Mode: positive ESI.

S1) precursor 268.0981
[104.0634, 190];[105.0727, 251];[149.0138, 188];[172.0755, 271];[196.0754, 165];[198.0988, 148];[199.0648, 152];[212.1092, 539] "C14H14NO+ (C2O2 lost)";[222.0907, 628];[223.0981, 306];[225.0794, 534];[226.0831, 145];[227.0587, 1413];[240.1041, 299] "C15H14NO2+ (CO lost)";[241.0783, 246];[250.0835, 212];[266.0797, 241];[266.1194, 152];[268.0977, 9999] "C16H14NO3+ precursor"
Ion formula C16H14NO3+; adduct and structure open. Confidence 0.92. Elutes at 352 s.

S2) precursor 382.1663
[103.0547, 590] "C8H7+";[123.0460, 1708] "C7H7O2+";[131.0501, 2286] "C9H7O+";[146.0595, 936];[147.0417, 559];[149.0607, 2047] "C9H9O2+";[160.0734, 668];[172.0764, 854] "C11H10NO+";[173.0807, 953];[186.0924, 2705] "C12H12NO+";[188.1089, 1426] "C12H14NO+";[216.1047, 4472] "C13H14NO2+";[217.1051, 658];[234.1139, 2544] "C13H16NO3+";[259.1206, 3828];[260.1263, 1385];[294.1130, 1344] "C18H16NO3+ (C4H8O2 lost)";[295.1200, 590];[296.1282, 3122] "C18H18NO3+ (C4H6O2 lost)";[323.1538, 545];[341.1264, 1628];[382.1661, 9999] "C22H24NO5+ precursor"
Ion formula C22H24NO5+; adduct and structure open. Confidence 0.99. Elutes at 360 s.

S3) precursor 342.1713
[103.0565, 718] "C8H7+";[105.0704, 561] "C8H9+";[120.0828, 3562] "C8H10N+";[123.0446, 2580] "C7H7O2+";[131.0497, 784] "C9H7O+";[148.0766, 9999] "C9H10NO+";[149.0794, 798];[160.0770, 5991] "C10H10NO+";[162.0930, 1562] "C10H12NO+";[174.0943, 961] "C11H12NO+";[186.0926, 837] "C12H12NO+";[190.0881, 552] "C11H12NO2+";[242.0827, 2032] "C14H12NO3+";[254.0827, 796] "C15H12NO3+ (C5H12O lost)";[255.0891, 2412];[270.0773, 825] "C15H12NO4+ (C5H12 lost)";[270.1149, 740] "C16H16NO3+ (C4H8O lost)";[281.1072, 597];[283.1203, 2485];[296.1301, 1853] "C18H18NO3+ (C2H6O lost)";[299.1157, 3977];[300.1215, 597]
Ion formula C20H24NO4+; adduct and structure open. Confidence 0.99. Elutes at 368 s.

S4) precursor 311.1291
[91.0562, 3098] "C7H7+";[103.0559, 1711] "C8H7+";[115.0554, 1777] "C9H7+";[119.0501, 7504] "C8H7O+";[131.0507, 2827] "C9H7O+";[131.0864, 2524] "C10H11+";[132.0570, 1240];[141.0707, 3493] "C11H9+";[144.0572, 2900];[147.0451, 8393] "C9H7O2+";[149.0594, 2505];[151.0773, 1797] "C9H11O2+";[153.0560, 7533] "C8H9O3+";[159.0814, 9999] "C11H11O+";[160.0853, 1706];[164.0827, 1240];[243.0672, 9516] "C14H11O4+ (C5H8 lost)";[250.0632, 3715];[251.0718, 2163] "C16H11O3+ (C3H8O lost)";[251.1064, 1671];[265.0877, 2203] "C17H13O3+ (C2H6O lost)";[267.0665, 2469] "C16H11O4+ (C3H8 lost)"
Ion formula C19H19O4+; adduct and structure open. Confidence 0.99. Elutes at 379 s.

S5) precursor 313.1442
[103.0557, 606] "C8H7+";[121.0657, 876] "C8H9O+";[124.0527, 708];[131.0511, 677] "C9H7O+";[132.0584, 416];[133.0658, 503] "C9H9O+";[147.0447, 366];[149.0604, 1565] "C9H9O2+";[153.0560, 597] "C8H9O3+";[161.0978, 511] "C11H13O+";[164.0843, 1384];[228.0428, 812];[243.0660, 9999] "C14H11O4+ (C5H10 lost)";[244.0693, 1363];[252.0799, 383];[253.1237, 415] "C17H17O2+ (C2H4O2 lost)";[271.0969, 309];[272.1053, 685]
Ion formula C19H21O4+; adduct and structure open. Confidence 0.98. Elutes at 381 s.

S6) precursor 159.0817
[91.0555, 1047] "C7H7+ (C4H4O lost)";[115.0557, 9999] "C9H7+ (C2H4O lost)";[116.0616, 1693];[128.0640, 396];[129.0709, 564] "C10H9+ (CH2O lost)";[131.0492, 378];[139.0564, 613];[141.0709, 3650] "C11H9+ (H2O lost)";[142.0750, 538];[144.0574, 2693];[157.0696, 312];[159.0805, 402] "C11H11O+ precursor"
Ion formula C11H11O+; adduct and structure open. Confidence 1.00. Elutes at 386 s.

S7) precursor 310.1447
[198.0922, 608] "C13H12NO+";[200.0719, 381];[209.0848, 460];[210.0920, 579] "C14H12NO+";[226.0873, 9999] "C14H12NO2+ (C5H8O lost)";[227.0908, 1505];[238.0868, 958] "C15H12NO2+ (C4H8O lost)";[239.0930, 367];[240.1030, 887] "C15H14NO2+ (C4H6O lost)";[241.1103, 989];[268.0982, 303];[269.1056, 9433];[270.1090, 1466]
C19H20NO3+; most likely C19H19NO3 as [M+H]+. No structure assigned. Confidence 0.90. Elutes at 392 s.

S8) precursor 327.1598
[107.0495, 458] "C7H7O+";[146.0735, 325];[147.0455, 381];[149.0605, 558] "C9H9O2+";[164.0840, 489];[175.1136, 782] "C12H15O+";[242.0589, 1053];[257.0820, 9999] "C15H13O4+ (C5H10 lost)";[258.0848, 1495]
Ion formula C20H23O4+; adduct and structure open. Confidence 0.99. Elutes at 413 s.

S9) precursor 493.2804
[335.2195, 2486] "C18H32NaO4+";[336.2176, 437];[433.2567, 2446] "C23H38NaO6+ (C2H4O2 lost)";[434.2580, 1593];[493.2778, 9999] "C25H42NaO8+ precursor"
C25H42NaO8+; most likely C25H42O8 as [M+Na]+. No structure assigned. Likely class: Glycerolipids. Confidence 0.97. Elutes at 437 s.

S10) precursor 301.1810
[81.0721, 6435] "C6H9+";[82.0750, 428];[95.0871, 1777] "C7H11+";[119.0502, 790] "C8H7O+";[137.1340, 9999] "C10H17+";[138.1376, 943];[147.0451, 7284] "C9H7O2+";[148.0483, 638];[165.0562, 1904] "C9H9O3+"
C19H25O3+; most likely C19H24O3 as [M+H]+. No structure assigned. Likely class: Cinnamic acids and derivatives. Confidence 0.98. Elutes at 445 s.
Structure candidates for C19H24O3 [M+H]+, most likely first: CC1(C)C2CCC1(C)C(OC(=O)C=Cc1ccc(O)cc1)C2: 0.35 | CC12CCC(C(OC(=O)C=Cc3ccc(O)cc3)C1)C2(C)C: 0.17 | CC12CCC(C1)C(C)(C)C2OC(=O)C=Cc1ccc(O)cc1: 0.06 | other: 0.42

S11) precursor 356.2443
[117.0727, 309];[119.0864, 2009] "C9H11+";[147.0820, 2512] "C10H11O+";[148.0865, 395];[149.0606, 2551] "C9H9O2+";[177.0919, 9999] "C11H13O2+ (piece *Cc1cc2c(cc1CCC)OCO2)";[178.0964, 1082]
Level 2: Piperonyl butoxide | C19H30O5 | [M+NH4]+ | CCCCOCCOCCOCc1cc2c(cc1CCC)OCO2. Class: Organoheterocyclic compounds / Benzodioxoles. Elutes at 449 s.

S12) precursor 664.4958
[211.2066, 750] "C14H27O+";[212.2124, 533];[523.4727, 9999] "C33H63O4+";[524.4742, 2553]
Ion formula C35H71NO8P+; adduct and structure open. Likely class: Glycerophospholipids. Confidence 1.00. Elutes at 544 s.

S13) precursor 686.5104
[121.1011, 315];[123.1185, 407] "C9H15+";[125.0009, 320];[137.1322, 388];[184.0739, 6816] "C5H15NO4P+";[254.2470, 365];[265.2550, 789] "C18H33O+";[308.2960, 382];[337.2737, 2837] "C21H37O3+";[338.2787, 1191];[339.2864, 466];[350.2459, 756] "C17H37NO4P+";[549.4897, 9999] "C35H65O4+";[550.4929, 2066]
ether phosphatidylcholine; PC O-30:3; C38H72NO7P; [M+H]+. Elutes at 552 s.

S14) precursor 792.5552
[109.1029, 408] "C8H13+";[135.1195, 396];[184.0744, 2024] "C5H15NO4P+";[185.0788, 399];[356.2969, 495] "C24H38NO+";[605.5499, 316];[606.5574, 513];[651.5333, 9999];[652.5372, 4489];[653.5415, 1463];[666.4893, 310];[789.5220, 402]
Ion formula C45H79NO8P+; adduct and structure open. Likely class: Glycerophospholipids. Confidence 1.00. Elutes at 566 s.

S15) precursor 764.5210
[109.1029, 381];[120.9674, 2003];[147.1174, 530] "C11H15+";[151.1484, 527];[164.0100, 5981] "C2H8NNaO4P+";[184.0732, 1661] "C10H11NNaO+";[339.2881, 409] "C19H40NaO3+";[341.3055, 1356] "C21H41O3+";[342.3094, 406];[439.2214, 457];[576.5032, 1456];[601.5181, 3195];[602.5173, 1858];[623.5021, 4802];[624.5081, 2191];[625.5193, 9999];[626.5212, 3537];[627.5306, 451];[721.4783, 3645] "C39H71NaO8P+ (C2H5N lost)";[722.4814, 1589];[761.4880, 393];[764.5198, 5854] "C41H76NNaO8P+ precursor"
Ion formula C41H76NNaO8P+; adduct and structure open. Likely class: Glycerophospholipids. Confidence 0.98. Elutes at 582 s.

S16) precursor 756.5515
[184.0748, 9999] "C5H15NO4P+";[185.0778, 478];[575.5035, 1587];[576.5068, 429];[756.5521, 1016] "C42H79NO8P+ precursor"
[M+H]+ of PC 34:3, C42H78NO8P (rule-based lipid annotation). Elutes at 593 s.

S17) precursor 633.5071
[99.0818, 298] "C6H11O+";[109.1020, 208] "C8H13+";[183.1752, 195] "C12H23O+";[327.2483, 130];[355.2863, 1121];[356.2894, 370];[377.2646, 504];[383.3157, 604];[384.3212, 188];[405.3016, 218] "C23H42NaO4+";[411.3516, 327];[412.3536, 147];[433.3302, 176] "C25H46NaO4+";[439.3911, 130] "C29H52NaO+";[461.3620, 108] "C27H50NaO4+";[467.4062, 116];[495.4451, 923];[496.4469, 352];[517.4230, 455] "C31H58NaO4+";[518.4266, 177];[523.4678, 131];[633.5062, 9999] "C37H70NaO6+ precursor"
C37H70NaO6+; most likely C37H70O6 as [M+Na]+. No structure assigned. Likely class: Glycerolipids. Confidence 0.98. Elutes at 594 s.

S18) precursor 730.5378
[95.0865, 577] "C7H11+";[109.1034, 732] "C8H13+";[184.0753, 6191] "C5H15NO4P+";[185.0779, 325];[251.2390, 561] "C17H31O+";[263.2399, 329];[265.2550, 582] "C18H33O+";[306.2810, 321];[337.2733, 358];[340.2931, 309];[589.5210, 9999] "C38H69O4+";[590.5236, 4697];[591.5292, 1081];[659.5237, 386];[660.5267, 354]
Ion formula C40H77NO8P+; adduct and structure open. Likely class: Glycerophospholipids. Confidence 0.99. Elutes at 619 s.

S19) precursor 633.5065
[95.0873, 126] "C7H11+";[109.1014, 82] "C8H13+";[211.2051, 260];[239.2391, 162] "C16H31O+";[240.2421, 90];[327.2552, 200];[349.2321, 157];[355.2844, 1240];[356.2924, 334];[357.2930, 83];[377.2680, 636] "C21H38NaO4+";[378.2728, 176];[383.3187, 980];[384.3194, 306];[405.2986, 361] "C23H42NaO4+";[406.3005, 163];[523.4712, 1063] "C31H64NaO4+";[524.4775, 473];[545.4552, 549] "C33H62NaO4+ (C4H8O2 lost)";[546.4570, 149];[630.4717, 110];[633.5067, 9999] "C37H70NaO6+ precursor"
C37H70NaO6+; most likely C37H70O6 as [M+Na]+. No structure assigned. Likely class: Glycerolipids. Confidence 0.99. Elutes at 627 s.

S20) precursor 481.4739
[225.2311, 1089];[226.2169, 9999] "C14H28NO+";[227.2225, 1688];[243.2469, 431] "C14H31N2O+";[244.2470, 467];[254.2508, 771] "C16H32NO+";[281.2978, 1461] "C18H37N2+";[282.2802, 8940] "C18H36NO+";[283.2842, 1276];[299.3047, 1207]
C30H61N2O2+; most likely C30H60N2O2 as [M+H]+. No structure assigned. Confidence 0.97. Elutes at 629 s.
Structure candidates for C30H60N2O2 [M+H]+, most likely first: CCCCCCCCCCCCCCCC(=O)NCCNC(=O)CCCCCCCCCCC (in silico): 0.18 | other: 0.82

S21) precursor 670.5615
[71.0872, 573] "C5H11+";[85.1020, 442] "C6H13+";[95.0878, 543] "C7H11+";[109.1017, 704] "C8H13+";[111.1184, 606] "C8H15+";[123.1167, 537] "C9H15+";[211.2049, 1385];[212.2121, 350];[239.2387, 1267] "C16H31O+";[261.2209, 449];[313.2726, 527];[327.2547, 1343] "C19H35O4+";[355.2859, 9999] "C21H39O4+";[356.2868, 2910];[357.2957, 488];[383.3177, 8002] "C23H43O4+";[384.3214, 2082];[411.3477, 1110] "C25H47O4+";[523.4727, 6762] "C33H63O4+";[524.4745, 2990];[525.4824, 586];[573.4977, 1074] "C37H65O4+ (C2H11NO3 lost)"
Ion formula C39H76NO7+; adduct and structure open. Likely class: Glycerolipids. Confidence 0.93. Elutes at 631 s.

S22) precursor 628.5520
[85.1030, 762] "C6H13+";[95.0882, 1094];[109.1042, 1417];[211.2060, 961] "C14H27O+";[239.2360, 1002];[327.2502, 1135];[355.2861, 9999] "C21H39O4+";[356.2929, 2162];[377.2674, 2378];[383.3168, 7504] "C23H43O4+";[384.3189, 1566];[405.2981, 895];[411.3547, 936];[433.3290, 704];[523.4723, 8559] "C33H63O4+";[524.4737, 1881];[545.4551, 1450];[625.0346, 878]
C37H74NO6+; most likely C37H70O6 as [M+NH4]+. No structure assigned. Likely class: Glycerolipids. Confidence 1.00. Elutes at 632 s.

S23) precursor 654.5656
[109.1029, 1153] "C8H13+";[211.2086, 1177] "C14H27O+";[265.2534, 2658] "C18H33O+";[355.2860, 9999] "C21H39O4+";[356.2906, 1946];[377.2610, 1935];[381.3051, 2761] "C23H41O4+";[383.3202, 1199] "C23H43O4+";[384.3196, 1493];[409.3335, 6718] "C25H45O4+";[410.3361, 2047];[549.4894, 6503] "C35H65O4+";[550.4904, 1900];[571.4732, 2092]
C39H76NO6+; most likely C39H72O6 as [M+NH4]+. No structure assigned. Likely class: Glycerolipids. Confidence 0.99. Elutes at 639 s.

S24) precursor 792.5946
[407.3224, 149];[409.3308, 190] "C23H46NaO4+";[601.5159, 154];[653.5447, 138] "C39H73O7+";[789.5592, 135];[790.5475, 135];[792.5965, 9999] "C44H83NNaO9+ precursor"
Lipid HexCer 38:2;O3 (C44H83NO9, [M+Na]+); chains and positions are not fixed. This ion alone may not settle the call. Confidence 0.90. Elutes at 660 s.

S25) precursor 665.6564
[100.1140, 2213] "C6H14N+";[117.1399, 622] "C6H17N2+";[311.2935, 671];[312.2990, 456];[364.3584, 1417] "C24H46NO+";[365.3604, 580];[366.3749, 1507] "C24H48NO+";[367.3793, 464];[381.3857, 8085] "C24H49N2O+";[382.3886, 3513];[383.4005, 8847] "C24H51N2O+";[384.4076, 1832];[385.4028, 354];[397.3777, 475];[495.2688, 603];[551.3317, 561];[647.6452, 9999] "C42H83N2O2+ (H2O lost)";[648.6458, 4333];[649.6515, 1138]
C42H85N2O3+; most likely C42H84N2O3 as [M+H]+. No structure assigned. Likely class: Fatty Acyls. Confidence 0.99. Elutes at 678 s.
Structure candidates for C42H84N2O3 [M+H]+, most likely first: CCCCCCCCCCCCCCCCCC(=O)NCCCCCCNC(=O)CCCCCCCCCCC(O)CCCCCC (in silico): 0.19 | other: 0.81

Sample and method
Source given for the study: food metagenome
Instrument: maXis
This injection: extract: ethanol-water (19:1); setting: solid material, frozen; method: C18 reverse phase UHPLC, ESI positive, Bruker maXis impact HD; food category: food_source_plant; material: Betel_nut_leaf
Project: GFOP - Food - Beverage - Data set 1
Keywords: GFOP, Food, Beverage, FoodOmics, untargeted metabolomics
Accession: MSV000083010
